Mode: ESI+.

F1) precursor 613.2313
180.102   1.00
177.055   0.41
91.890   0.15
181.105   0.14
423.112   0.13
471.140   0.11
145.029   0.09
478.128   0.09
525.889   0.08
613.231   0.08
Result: Ion C33H35FN2NaO7+, likely [M+Na]+ of C33H35FN2O7; structure open. This ion alone may not settle the call. Confidence 0.92. It comes off at 4.1 min.
Peak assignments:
- 613.231: C33H35FN2NaO7+ (precursor)
- 471.140: C32H20FO3+
- 423.112: C24H17FN2NaO3+
- 180.102: C10H14NO2+
- 177.055: C10H9O3+

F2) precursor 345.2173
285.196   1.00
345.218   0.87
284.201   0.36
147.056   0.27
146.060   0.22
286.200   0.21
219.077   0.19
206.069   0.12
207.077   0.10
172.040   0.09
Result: Ion C20H29N2O3+, likely [M+H]+ of C20H28N2O3; structure open. Confidence 0.85. It comes off at 4.4 min.
Peak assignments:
- 345.218: C20H29N2O3+ (precursor)
- 285.196: C18H25N2O+ loss of C2H4O2
- 284.201: C19H26NO+ loss of CH3NO2
- 219.077: C11H11N2O3+
- 207.077: C10H11N2O3+
- 206.069: C10H10N2O3+•
- 172.040: C10H6NO2+
- 147.056: C8H7N2O+
- 146.060: C9H8NO+

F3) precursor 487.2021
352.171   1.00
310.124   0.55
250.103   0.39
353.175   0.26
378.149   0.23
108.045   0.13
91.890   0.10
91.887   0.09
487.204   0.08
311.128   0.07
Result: Ion C29H28FN2O4+, likely [M+H]+ of C29H27FN2O4; structure open. Confidence 0.96. It comes off at 4.5 min.
Peak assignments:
- 487.204: C29H28FN2O4+ (precursor)
- 250.103: C17H13FN+
- 108.045: C6H6NO+
Ranked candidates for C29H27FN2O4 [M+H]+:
- CC(C)c1c(C(=O)Nc2ccc(O)cc2)c(-c2ccccc2)c(-c2ccc(F)cc2)n1CCC(=O)O (in silico), p=22%
- other, p=78%

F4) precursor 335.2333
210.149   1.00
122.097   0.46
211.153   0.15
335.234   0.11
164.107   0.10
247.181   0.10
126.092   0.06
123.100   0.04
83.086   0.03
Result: C19H31N2O3+ fits the precursor and fragments; [M+H]+ of C19H30N2O3. Structure not assigned. It comes off at 4.5 min.
Peak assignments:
- 335.234: C19H31N2O3+ (precursor)
- 247.181: C15H23N2O+ loss of C4H8O2
- 210.149: C12H20NO2+
- 164.107: C10H14NO+
- 126.092: C7H12NO+
- 122.097: C8H12N+

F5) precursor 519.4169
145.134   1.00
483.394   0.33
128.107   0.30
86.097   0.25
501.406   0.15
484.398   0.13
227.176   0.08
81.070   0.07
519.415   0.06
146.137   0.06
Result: Ion C31H55N2O4+, likely [M+H]+ of C31H54N2O4; structure open. Confidence 0.91. It comes off at 4.5 min.
Peak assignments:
- 519.415: C31H55N2O4+ (precursor)
- 501.406: C31H53N2O3+ loss of H2O
- 483.394: C31H51N2O2+ loss of 2 H2O
- 227.176: C12H23N2O2+
- 145.134: C7H17N2O+
- 128.107: C7H14NO+
- 86.097: C5H12N+
- 81.070: C6H9+
Ranked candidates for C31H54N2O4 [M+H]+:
- CC(=O)NCCCCCNC(=O)CCC(C)C1CCC2C3CCC4CC(O)CCC4(C)C3CC(O)C12C (in silico), p=20%
- CC(=O)NCCCCCNC(=O)CCC(C)C1CCC2C3CC(O)C4CC(O)CCC4(C)C3CCC12C (in silico), p=4%
- other, p=76%

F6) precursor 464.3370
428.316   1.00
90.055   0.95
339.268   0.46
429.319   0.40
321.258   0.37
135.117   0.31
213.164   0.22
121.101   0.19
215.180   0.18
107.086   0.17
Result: Formula C27H45NO5, ion [M+H]+. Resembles Ala-DCA (CC(NC(=O)CCC(C)C1CCC2C3CCC4CC(O)CCC4(C)C3CC(O)C12C)C(=O)O) but not peak for peak; possibly an isomer. Ambiguous: Ala-HDCA (CC(NC(=O)CCC(C)C1CCC2C3CC(O)C4CC(O)CCC4(C)C3CCC12C)C(=O)O) fits too. It comes off at 4.6 min.
Peak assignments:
- 428.316: C27H42NO3+ loss of 2 H2O
- 339.268: C24H35O+
- 321.258: C24H33+
- 215.180: C16H23+
- 213.164: C16H21+
- 135.117: C10H15+
- 121.101: C9H13+
- 107.086: C8H11+
- 90.055: C3H8NO2+

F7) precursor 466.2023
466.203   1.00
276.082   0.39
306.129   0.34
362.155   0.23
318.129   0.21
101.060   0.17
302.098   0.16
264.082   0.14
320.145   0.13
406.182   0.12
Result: Ion C27H29FNO5+, likely [M+H]+ of C27H28FNO5; structure open. Confidence 0.94. It comes off at 4.7 min.
Peak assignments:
- 466.203: C27H29FNO5+ (precursor)
- 406.182: C25H25FNO3+ loss of C2H4O2
- 320.145: C21H19FNO+
- 306.129: C20H17FNO+
- 302.098: C20H13FNO+
- 276.082: C18H11FNO+
- 264.082: C17H11FNO+
- 101.060: C5H9O2+
Ranked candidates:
- CC(C)c1c(C(=O)O)c(-c2ccccc2)c(-c2ccc(F)cc2)n1CCC1CC(O)CC(=O)O1 as [M+H]+, p=8%
- CC(C)n1c(CCC2CC(O)CC(=O)O2)c(-c2ccc(F)cc2)c(-c2ccccc2)c1C(=O)O as [M+H]+, p=7%
- CC(C)c1c2c(c(-c3ccc(F)cc3)n1CCC(O)CC(O)CC(=O)O)-c1ccccc1C2=O as [M+H]+ (in silico), p=7%
- CC(C)c1c(C(=O)O)c(-c2ccccc2)c(-c2ccc(F)cc2)n1CCC(O)CC(O)CC(=O)O as [M+H-H2O]+, p=4%
- other, p=74%

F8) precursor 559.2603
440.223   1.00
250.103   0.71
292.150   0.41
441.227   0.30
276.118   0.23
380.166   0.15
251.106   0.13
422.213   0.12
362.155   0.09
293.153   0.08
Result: Ion C33H36FN2O5+, likely [M+H]+ of C33H35FN2O5; structure open. Confidence 1.00. It comes off at 4.8 min.
Peak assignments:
- 292.150: C20H19FN+
- 276.118: C19H15FN+
- 250.103: C17H13FN+

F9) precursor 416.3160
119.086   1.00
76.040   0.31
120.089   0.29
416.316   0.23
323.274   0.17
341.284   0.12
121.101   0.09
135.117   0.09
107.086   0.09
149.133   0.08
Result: Ion formula C26H42NO3+; adduct and structure open. Confidence 1.00. It comes off at 4.9 min.
Peak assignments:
- 416.316: C26H42NO3+ (precursor)
- 341.284: C24H37O+ loss of C2H5NO2
- 323.274: C24H35+ loss of C2H7NO3
- 149.133: C11H17+
- 135.117: C10H15+
- 121.101: C9H13+
- 119.086: C9H11+
- 107.086: C8H11+
- 76.040: C2H6NO2+

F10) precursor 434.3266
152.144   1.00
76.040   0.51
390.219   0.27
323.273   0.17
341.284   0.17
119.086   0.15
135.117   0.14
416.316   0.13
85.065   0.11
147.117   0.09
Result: Glycolithocholic acid, CC(CCC(=O)NCC(=O)O)C1CCC2C3CCC4CC(O)CCC4(C)C3CCC12C or a close isomer (C26H43NO4, [M+H]+). Confidence 0.95. It comes off at 4.9 min.
Peak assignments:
- 416.316: C26H42NO3+ loss of H2O
- 341.284: C24H37O+ loss of C2H7NO3
- 323.273: C24H35+
- 152.144: C10H18N+
- 147.117: C11H15+
- 135.117: C10H15+
- 119.086: C9H11+
- 85.065: C5H9O+
- 76.040: C2H6NO2+
Ranked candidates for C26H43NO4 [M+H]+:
- Glycolithocholic acid, CC(CCC(=O)NCC(=O)O)C1CCC2C3CCC4CC(O)CCC4(C)C3CCC12C, p=29%
- CC(CC(O)C(=O)NCC(=O)O)C1CCC2C3CCC4CCCCC4(C)C3CCC12C, p=4%
- other, p=67%

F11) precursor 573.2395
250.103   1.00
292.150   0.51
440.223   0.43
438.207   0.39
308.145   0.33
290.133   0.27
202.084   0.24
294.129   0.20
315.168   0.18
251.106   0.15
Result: Ion C33H34FN2O6+, likely [M+H]+ of C33H33FN2O6; structure open. Confidence 0.95. It comes off at 4.9 min.
Peak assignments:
- 315.168: C15H25NO6+•
- 292.150: C20H19FN+
- 290.133: C20H17FN+
- 250.103: C17H13FN+

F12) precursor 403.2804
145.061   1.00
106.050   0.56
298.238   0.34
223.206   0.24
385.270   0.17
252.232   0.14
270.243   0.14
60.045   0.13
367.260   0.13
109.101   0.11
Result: Ion C20H39N2O6+, likely [M+H]+ of C20H38N2O6; structure open. Confidence 0.98. It comes off at 4.9 min.
Peak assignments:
- 385.270: C20H37N2O5+ loss of H2O
- 367.260: C20H35N2O4+ loss of 2 H2O
- 298.238: C17H32NO3+
- 270.243: C16H32NO2+
- 252.232: C16H30NO+
- 223.206: C15H27O+
- 145.061: C5H9N2O3+
- 109.101: C8H13+
- 106.050: C3H8NO3+
- 60.045: C2H6NO+
Ranked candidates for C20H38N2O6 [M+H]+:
- CC(C)CCCCCCCCCC(O)CC(=O)NCC(=O)NC(CO)C(=O)O (in silico), p=12%
- CCCCCCCCCCCCC(O)CC(=O)NCC(=O)NC(CO)C(=O)O (in silico), p=6%
- other, p=82%

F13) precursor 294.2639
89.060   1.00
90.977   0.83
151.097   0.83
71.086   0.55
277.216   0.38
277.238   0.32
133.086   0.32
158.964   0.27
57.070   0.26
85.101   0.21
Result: Ion C15H36NO4+, likely [M+NH4]+ of C15H32O4; structure open. Confidence 0.95. It comes off at 5.1 min.
Peak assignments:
- 277.238: C15H33O4+ loss of NH3
- 151.097: C6H15O4+
- 85.101: C6H13+
- 71.086: C5H11+
- 57.070: C4H9+
Ranked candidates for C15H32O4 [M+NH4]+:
- 2-[2-(2-nonoxyethoxy)ethoxy]ethanol, CCCCCCCCCOCCOCCOCCO, p=49%
- 2-[2-[2-(7-methyloctoxy)ethoxy]ethoxy]ethanol, CC(C)CCCCCCOCCOCCOCCO, p=4%
- 2-[2-[2-(6-methyloctoxy)ethoxy]ethoxy]ethanol, CCC(C)CCCCCOCCOCCOCCO, p=4%
- other, p=43%

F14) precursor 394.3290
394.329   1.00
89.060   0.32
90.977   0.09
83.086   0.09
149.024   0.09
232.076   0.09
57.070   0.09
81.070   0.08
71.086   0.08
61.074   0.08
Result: Ion formula C22H45NNaO3+; adduct and structure open. This ion alone may not settle the call. Confidence 0.92. It comes off at 5.5 min.
Peak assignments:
- 394.329: C22H45NNaO3+ (precursor)
- 83.086: C6H11+
- 81.070: C6H9+
- 71.086: C5H11+
- 57.070: C4H9+

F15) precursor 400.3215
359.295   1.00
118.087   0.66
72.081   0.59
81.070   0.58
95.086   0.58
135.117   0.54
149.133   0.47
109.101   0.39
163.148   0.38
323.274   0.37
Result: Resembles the [M+H]+ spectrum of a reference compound (CC(CCC(=O)O)C1CCC2C3CCC4CC(NCC(=O)O)CCC4(C)C3CCC12C, m/z 434.3265); the precursor differs by -H2O2. So [M+H]+ of C26H41NO2. The scaffold is a hypothesis. It comes off at 5.8 min.
Peak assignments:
- 359.295: C24H39O2+ loss of C2H3N
- 323.274: C24H35+ loss of C2H7NO2
- 163.148: C12H19+
- 149.133: C11H17+
- 135.117: C10H15+
- 109.101: C8H13+
- 95.086: C7H11+
- 81.070: C6H9+

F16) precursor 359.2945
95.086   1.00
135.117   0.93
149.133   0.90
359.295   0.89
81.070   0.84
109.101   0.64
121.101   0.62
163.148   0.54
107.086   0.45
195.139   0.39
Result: Ion formula C24H39O2+; adduct and structure open. Confidence 1.00. It comes off at 5.8 min.
Peak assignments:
- 359.295: C24H39O2+ (precursor)
- 195.139: C12H19O2+
- 163.148: C12H19+
- 149.133: C11H17+
- 135.117: C10H15+
- 121.101: C9H13+
- 109.101: C8H13+
- 107.086: C8H11+
- 95.086: C7H11+
- 81.070: C6H9+

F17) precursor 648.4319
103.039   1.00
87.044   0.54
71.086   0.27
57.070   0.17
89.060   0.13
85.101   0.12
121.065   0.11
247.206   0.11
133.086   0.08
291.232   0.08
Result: Ion C33H62NO11+, likely [M+NH4]+ of C33H58O11; structure open. Confidence 0.96. It comes off at 5.8 min.
Peak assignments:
- 291.232: C19H31O2+
- 247.206: C17H27O+
- 133.086: C6H13O3+
- 121.065: C8H9O+
- 103.039: C4H7O3+
- 89.060: C4H9O2+
- 87.044: C4H7O2+
- 85.101: C6H13+
- 71.086: C5H11+
- 57.070: C4H9+
Ranked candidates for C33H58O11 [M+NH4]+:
- CCCCCCCCCc1ccc(OCCOCCOCCOCCOCCOCCOCCOCCOCC(=O)O)cc1 (in silico), p=11%
- CCC(C)CCC(CC)c1ccc(OCCOCCOCCOCCOCCOCCOCCOCCOCC(=O)O)cc1, p=5%
- other, p=84%

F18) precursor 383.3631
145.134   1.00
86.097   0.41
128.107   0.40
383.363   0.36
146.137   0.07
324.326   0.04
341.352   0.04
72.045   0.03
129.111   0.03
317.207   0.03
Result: Ion C23H47N2O2+, likely [M+H]+ of C23H46N2O2; structure open. Confidence 0.99. It comes off at 6.3 min.
Peak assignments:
- 383.363: C23H47N2O2+ (precursor)
- 324.326: C21H42NO+ loss of C2H5NO
- 145.134: C7H17N2O+
- 128.107: C7H14NO+
- 86.097: C5H12N+
Ranked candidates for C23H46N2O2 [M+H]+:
- CCCCCCCCCCCCCCCC(=O)NCCCCCNC(C)=O (in silico), p=19%
- other, p=81%

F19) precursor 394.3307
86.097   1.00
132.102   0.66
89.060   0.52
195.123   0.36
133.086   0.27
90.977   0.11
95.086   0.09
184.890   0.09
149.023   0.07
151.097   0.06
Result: Ion C24H44NO3+, likely [M+H]+ of C24H43NO3; structure open. Class: Carboxylic acids and derivatives. Confidence 0.95. It comes off at 6.6 min.
Peak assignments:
- 132.102: C6H14NO2+
- 95.086: C7H11+
- 86.097: C5H12N+

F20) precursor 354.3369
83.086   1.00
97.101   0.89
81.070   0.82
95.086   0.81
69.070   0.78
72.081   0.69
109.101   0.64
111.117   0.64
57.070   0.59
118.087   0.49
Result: Ion formula C22H44NO2+; adduct and structure open. Confidence 1.00. It comes off at 6.7 min.
Peak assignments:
- 118.087: C5H12NO2+
- 111.117: C8H15+
- 109.101: C8H13+
- 97.101: C7H13+
- 95.086: C7H11+
- 83.086: C6H11+
- 81.070: C6H9+
- 72.081: C4H10N+
- 69.070: C5H9+
- 57.070: C4H9+

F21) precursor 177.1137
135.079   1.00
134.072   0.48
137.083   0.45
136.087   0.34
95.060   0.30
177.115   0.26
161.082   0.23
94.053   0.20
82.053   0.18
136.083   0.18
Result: Ion formula C9H13N4+; adduct and structure open. This ion alone may not settle the call. Confidence 0.92. It comes off at 8.1 min.
Peak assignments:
- 177.115: C9H13N4+ (precursor)
- 161.082: C8H9N4+ loss of CH4
- 137.083: C6H9N4+ loss of C3H4
- 136.087: C7H10N3+ loss of C2H3N
- 135.079: C7H9N3+•
- 134.072: C7H8N3+ loss of C2H5N
- 95.060: C5H7N2+ loss of C4H6N2
- 94.053: C5H6N2+•
